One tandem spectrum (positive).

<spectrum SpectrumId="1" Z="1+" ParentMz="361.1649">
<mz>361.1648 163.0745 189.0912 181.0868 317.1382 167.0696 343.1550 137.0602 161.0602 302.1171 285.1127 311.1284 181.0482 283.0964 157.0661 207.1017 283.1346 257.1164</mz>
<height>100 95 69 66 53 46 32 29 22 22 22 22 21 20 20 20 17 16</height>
<ion>"precursor" "C10H11O2+ (C10H14O4 lost)" "C12H13O2+ (C8H12O4 lost)" "" "C18H21O5+ (C2H4O lost)" "C9H11O3+ (C11H14O3 lost)" "" "C8H9O2+" "C10H9O2+" "" "C17H17O4+ (C3H8O2 lost)" "" "" "C17H15O4+ (C3H10O2 lost)" "" "C12H15O3+ (C8H10O3 lost)" "" "C16H17O3+ (C4H8O3 lost)"</ion>
</spectrum>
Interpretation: Composition C20H25O6+; not identified further. (p = 0.99). Observed at 2.8 min.

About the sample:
Organism or sample type: Homo sapiens
Instrument: maXis
Preparation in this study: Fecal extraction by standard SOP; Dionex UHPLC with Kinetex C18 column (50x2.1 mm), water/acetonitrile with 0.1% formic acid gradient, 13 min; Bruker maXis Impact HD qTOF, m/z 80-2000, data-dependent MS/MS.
Material: feces
Study: Danone fermentation study
Accession: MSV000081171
